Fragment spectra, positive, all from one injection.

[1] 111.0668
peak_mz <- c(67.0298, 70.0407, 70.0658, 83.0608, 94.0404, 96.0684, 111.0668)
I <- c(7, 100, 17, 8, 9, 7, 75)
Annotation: Ion formula C4H7N4+; adduct and structure open. tR 790 s.
Peaks:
  111.0668 precursor
  94.0404 C4H4N3+ (loss of NH3)
  67.0298 C3H3N2+ (loss of CH4N2)

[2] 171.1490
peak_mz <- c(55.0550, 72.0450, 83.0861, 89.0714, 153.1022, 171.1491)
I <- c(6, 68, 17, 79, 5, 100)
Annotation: C9H19N2O+; most likely C9H18N2O as [M+H]+. No structure assigned. tR 756 s.
Structure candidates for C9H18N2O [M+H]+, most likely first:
  3-Cyclohexyl-1,1-dimethylurea, CN(C)C(=O)NC1CCCCC1 28%
  none of these 72%
Peaks:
  171.1491 precursor
  89.0714 C3H9N2O+ (loss of C6H10)
  83.0861 C6H11+ (loss of C3H8N2O)
  72.0450 C3H6NO+ (loss of C6H13N)
  55.0550 C4H7+

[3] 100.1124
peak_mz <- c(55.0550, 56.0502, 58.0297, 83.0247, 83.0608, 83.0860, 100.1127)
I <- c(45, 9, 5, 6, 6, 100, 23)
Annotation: Ion formula C6H14N+; adduct and structure open. tR 745 s.
Peaks:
  100.1127 precursor
  83.0860 C6H11+ (loss of NH3)
  56.0502 C3H6N+ (loss of C3H8)
  55.0550 C4H7+ (loss of C2H7N)

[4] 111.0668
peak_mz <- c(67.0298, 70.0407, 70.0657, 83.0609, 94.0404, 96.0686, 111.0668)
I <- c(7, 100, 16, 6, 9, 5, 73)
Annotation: Ion formula C4H7N4+; adduct and structure open. tR 768 s.
Peaks:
  111.0668 precursor
  94.0404 C4H4N3+ (loss of NH3)
  67.0298 C3H3N2+ (loss of CH4N2)

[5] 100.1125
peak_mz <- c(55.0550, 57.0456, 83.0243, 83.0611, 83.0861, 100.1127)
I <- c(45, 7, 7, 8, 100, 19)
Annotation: Ion formula C6H14N+; adduct and structure open. tR 757 s.
Peaks:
  100.1127 precursor
  83.0861 C6H11+ (loss of NH3)
  55.0550 C4H7+ (loss of C2H7N)

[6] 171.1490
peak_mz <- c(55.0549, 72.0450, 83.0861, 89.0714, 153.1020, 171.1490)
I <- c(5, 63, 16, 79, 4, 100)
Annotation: C9H19N2O+; most likely C9H18N2O as [M+H]+. No structure assigned. tR 778 s.
Structure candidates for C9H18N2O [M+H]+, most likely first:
  3-Cyclohexyl-1,1-dimethylurea, CN(C)C(=O)NC1CCCCC1 28%
  none of these 72%
Peaks:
  171.1490 precursor
  89.0714 C3H9N2O+ (loss of C6H10)
  83.0861 C6H11+ (loss of C3H8N2O)
  72.0450 C3H6NO+ (loss of C6H13N)
  55.0549 C4H7+

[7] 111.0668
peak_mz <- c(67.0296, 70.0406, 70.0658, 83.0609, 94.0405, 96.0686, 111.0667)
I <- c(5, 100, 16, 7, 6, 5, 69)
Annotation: Ion formula C4H7N4+; adduct and structure open. tR 803 s.
Peaks:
  111.0667 precursor
  94.0405 C4H4N3+ (loss of NH3)
  67.0296 C3H3N2+ (loss of CH4N2)

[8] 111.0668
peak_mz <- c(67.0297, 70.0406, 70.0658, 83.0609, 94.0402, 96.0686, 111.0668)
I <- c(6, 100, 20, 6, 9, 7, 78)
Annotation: Ion formula C4H7N4+; adduct and structure open. tR 757 s.
Peaks:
  111.0668 precursor
  94.0402 C4H4N3+ (loss of NH3)
  67.0297 C3H3N2+ (loss of CH4N2)

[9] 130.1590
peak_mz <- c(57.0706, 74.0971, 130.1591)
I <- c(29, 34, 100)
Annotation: Ion formula C8H20N+; adduct and structure open. Class: Organonitrogen compounds. tR 743 s.
Peaks:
  130.1591 precursor
  74.0971 C4H12N+ (loss of C4H8)
  57.0706 C4H9+ (loss of C4H11N)

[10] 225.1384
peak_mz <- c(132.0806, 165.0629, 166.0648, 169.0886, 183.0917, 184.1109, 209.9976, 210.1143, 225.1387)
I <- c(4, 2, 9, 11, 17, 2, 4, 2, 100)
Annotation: C15H17N2+; most likely C15H16N2 as [M+H]+. No structure assigned. tR 821 s.
Peaks:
  225.1387 precursor
  183.0917 C12H11N2+ (loss of C3H6)
  169.0886 C12H11N+•
  166.0648 C12H8N+ (loss of C3H9N)
  132.0806 C9H10N+ (loss of C6H7N)

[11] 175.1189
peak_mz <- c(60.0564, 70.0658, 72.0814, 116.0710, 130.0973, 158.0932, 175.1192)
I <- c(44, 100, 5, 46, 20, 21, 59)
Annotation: [M+H]+, C6H14N4O2, N=C(N)NCCCC(N)C(=O)O, Arginine [level 2]. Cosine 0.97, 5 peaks. tR 823 s.
Peaks:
  175.1192 precursor
  158.0932 C6H12N3O2+ (loss of NH3)
  130.0973 C5H12N3O+ (loss of CH3NO)
  116.0710 C5H10NO2+ (*CCCC(N)C(=O)O)
  70.0658 C4H8N+

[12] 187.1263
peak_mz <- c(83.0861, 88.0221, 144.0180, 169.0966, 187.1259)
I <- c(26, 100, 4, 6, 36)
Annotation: C9H19N2S+; most likely C9H18N2S as [M+H]+. No structure assigned. tR 769 s.
Structure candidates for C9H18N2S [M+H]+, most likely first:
  3-cyclohexyl-1,1-dimethylthiourea, CN(C)C(=S)NC1CCCCC1 23%
  3-butyl-2,3,6,7-tetrahydro-1,4-thiazepin-5-amine, CCCCC1CSCCC(N)=N1 4%
  none of these 73%
Peaks:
  187.1259 precursor
  88.0221 C3H6NS+ (loss of C6H13N)
  83.0861 C6H11+

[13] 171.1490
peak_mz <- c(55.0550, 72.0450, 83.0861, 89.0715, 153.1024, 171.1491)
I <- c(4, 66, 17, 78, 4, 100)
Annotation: C9H19N2O+; most likely C9H18N2O as [M+H]+. No structure assigned. tR 812 s.
Structure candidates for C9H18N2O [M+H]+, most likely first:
  3-Cyclohexyl-1,1-dimethylurea, CN(C)C(=O)NC1CCCCC1 28%
  none of these 72%
Peaks:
  171.1491 precursor
  89.0715 C3H9N2O+ (loss of C6H10)
  83.0861 C6H11+ (loss of C3H8N2O)
  72.0450 C3H6NO+ (loss of C6H13N)
  55.0550 C4H7+

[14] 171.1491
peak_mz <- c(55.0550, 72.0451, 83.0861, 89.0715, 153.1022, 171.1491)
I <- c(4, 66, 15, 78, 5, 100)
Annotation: C9H19N2O+; most likely C9H18N2O as [M+H]+. No structure assigned. tR 825 s.
Structure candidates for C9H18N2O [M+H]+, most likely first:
  3-Cyclohexyl-1,1-dimethylurea, CN(C)C(=O)NC1CCCCC1 28%
  none of these 72%
Peaks:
  171.1491 precursor
  89.0715 C3H9N2O+ (loss of C6H10)
  83.0861 C6H11+ (loss of C3H8N2O)
  72.0451 C3H6NO+ (loss of C6H13N)
  55.0550 C4H7+

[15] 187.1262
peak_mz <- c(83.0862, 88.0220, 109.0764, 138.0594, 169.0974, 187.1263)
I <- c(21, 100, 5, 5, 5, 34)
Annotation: C9H19N2S+; most likely C9H18N2S as [M+H]+. No structure assigned. tR 752 s.
Structure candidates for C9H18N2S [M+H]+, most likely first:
  3-cyclohexyl-1,1-dimethylthiourea, CN(C)C(=S)NC1CCCCC1 23%
  3-butyl-2,3,6,7-tetrahydro-1,4-thiazepin-5-amine, CCCCC1CSCCC(N)=N1 4%
  none of these 73%
Peaks:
  187.1263 precursor
  109.0764 C6H9N2+ (loss of C3H10S)
  88.0220 C3H6NS+ (loss of C6H13N)
  83.0862 C6H11+

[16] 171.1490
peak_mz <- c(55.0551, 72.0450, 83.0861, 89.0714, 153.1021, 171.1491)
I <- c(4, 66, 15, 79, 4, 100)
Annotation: C9H19N2O+; most likely C9H18N2O as [M+H]+. No structure assigned. tR 732 s.
Structure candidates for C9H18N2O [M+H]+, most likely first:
  3-Cyclohexyl-1,1-dimethylurea, CN(C)C(=O)NC1CCCCC1 28%
  none of these 72%
Peaks:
  171.1491 precursor
  89.0714 C3H9N2O+ (loss of C6H10)
  83.0861 C6H11+ (loss of C3H8N2O)
  72.0450 C3H6NO+ (loss of C6H13N)
  55.0551 C4H7+

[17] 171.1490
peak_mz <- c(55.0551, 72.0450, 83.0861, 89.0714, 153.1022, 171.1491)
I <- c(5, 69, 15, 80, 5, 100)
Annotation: C9H19N2O+; most likely C9H18N2O as [M+H]+. No structure assigned. tR 767 s.
Structure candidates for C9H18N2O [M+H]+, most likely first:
  3-Cyclohexyl-1,1-dimethylurea, CN(C)C(=O)NC1CCCCC1 28%
  none of these 72%
Peaks:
  171.1491 precursor
  89.0714 C3H9N2O+ (loss of C6H10)
  83.0861 C6H11+ (loss of C3H8N2O)
  72.0450 C3H6NO+ (loss of C6H13N)
  55.0551 C4H7+

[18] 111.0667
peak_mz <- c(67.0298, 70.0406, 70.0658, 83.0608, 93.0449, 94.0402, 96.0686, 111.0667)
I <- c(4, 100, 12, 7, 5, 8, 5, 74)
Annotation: Ion formula C4H7N4+; adduct and structure open. tR 779 s.
Peaks:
  111.0667 precursor
  94.0402 C4H4N3+ (loss of NH3)
  67.0298 C3H3N2+ (loss of CH4N2)

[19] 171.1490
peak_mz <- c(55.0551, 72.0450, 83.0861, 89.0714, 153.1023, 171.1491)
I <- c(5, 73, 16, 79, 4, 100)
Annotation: C9H19N2O+; most likely C9H18N2O as [M+H]+. No structure assigned. tR 743 s.
Structure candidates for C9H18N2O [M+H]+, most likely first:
  3-Cyclohexyl-1,1-dimethylurea, CN(C)C(=O)NC1CCCCC1 28%
  none of these 72%
Peaks:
  171.1491 precursor
  89.0714 C3H9N2O+ (loss of C6H10)
  83.0861 C6H11+ (loss of C3H8N2O)
  72.0450 C3H6NO+ (loss of C6H13N)
  55.0551 C4H7+

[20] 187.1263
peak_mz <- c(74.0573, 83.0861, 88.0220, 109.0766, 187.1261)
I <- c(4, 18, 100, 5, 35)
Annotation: C9H19N2S+; most likely C9H18N2S as [M+H]+. No structure assigned. tR 817 s.
Structure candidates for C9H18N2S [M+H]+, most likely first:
  3-cyclohexyl-1,1-dimethylthiourea, CN(C)C(=S)NC1CCCCC1 22%
  N,4-diethyl-4-methyl-1,3-thiazinan-2-imine, CCN=C1NC(C)(CC)CCS1 4%
  none of these 74%
Peaks:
  187.1261 precursor
  109.0766 C6H9N2+ (loss of C3H10S)
  88.0220 C3H6NS+ (loss of C6H13N)
  83.0861 C6H11+

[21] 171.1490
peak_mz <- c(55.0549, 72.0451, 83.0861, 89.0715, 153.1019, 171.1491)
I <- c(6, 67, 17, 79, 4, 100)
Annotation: C9H19N2O+; most likely C9H18N2O as [M+H]+. No structure assigned. tR 790 s.
Structure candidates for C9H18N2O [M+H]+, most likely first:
  3-Cyclohexyl-1,1-dimethylurea, CN(C)C(=O)NC1CCCCC1 28%
  none of these 72%
Peaks:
  171.1491 precursor
  89.0715 C3H9N2O+ (loss of C6H10)
  83.0861 C6H11+ (loss of C3H8N2O)
  72.0451 C3H6NO+ (loss of C6H13N)
  55.0549 C4H7+

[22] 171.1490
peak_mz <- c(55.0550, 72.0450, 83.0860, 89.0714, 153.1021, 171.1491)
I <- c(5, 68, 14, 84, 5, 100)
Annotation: C9H19N2O+; most likely C9H18N2O as [M+H]+. No structure assigned. tR 801 s.
Structure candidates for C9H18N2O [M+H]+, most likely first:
  3-Cyclohexyl-1,1-dimethylurea, CN(C)C(=O)NC1CCCCC1 28%
  none of these 72%
Peaks:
  171.1491 precursor
  89.0714 C3H9N2O+ (loss of C6H10)
  83.0860 C6H11+ (loss of C3H8N2O)
  72.0450 C3H6NO+ (loss of C6H13N)
  55.0550 C4H7+

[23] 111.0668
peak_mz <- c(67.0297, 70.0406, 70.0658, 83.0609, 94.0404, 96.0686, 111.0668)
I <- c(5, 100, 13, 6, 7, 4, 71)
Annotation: Ion formula C4H7N4+; adduct and structure open. tR 816 s.
Peaks:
  111.0668 precursor
  94.0404 C4H4N3+ (loss of NH3)
  67.0297 C3H3N2+ (loss of CH4N2)

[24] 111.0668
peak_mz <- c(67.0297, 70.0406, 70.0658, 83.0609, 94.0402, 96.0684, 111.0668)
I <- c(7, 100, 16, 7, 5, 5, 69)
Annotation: Ion formula C4H7N4+; adduct and structure open. tR 734 s.
Peaks:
  111.0668 precursor
  94.0402 C4H4N3+ (loss of NH3)
  67.0297 C3H3N2+ (loss of CH4N2)

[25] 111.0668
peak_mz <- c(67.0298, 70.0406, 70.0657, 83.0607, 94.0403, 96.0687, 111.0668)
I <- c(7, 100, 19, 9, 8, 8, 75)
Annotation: Ion formula C4H7N4+; adduct and structure open. tR 745 s.
Peaks:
  111.0668 precursor
  94.0403 C4H4N3+ (loss of NH3)
  67.0298 C3H3N2+ (loss of CH4N2)

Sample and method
Organism: Homo sapiens
MS platform: Q-Exactive HF
Time: before training
Treatment: before mindfulness training (control)
Dataset: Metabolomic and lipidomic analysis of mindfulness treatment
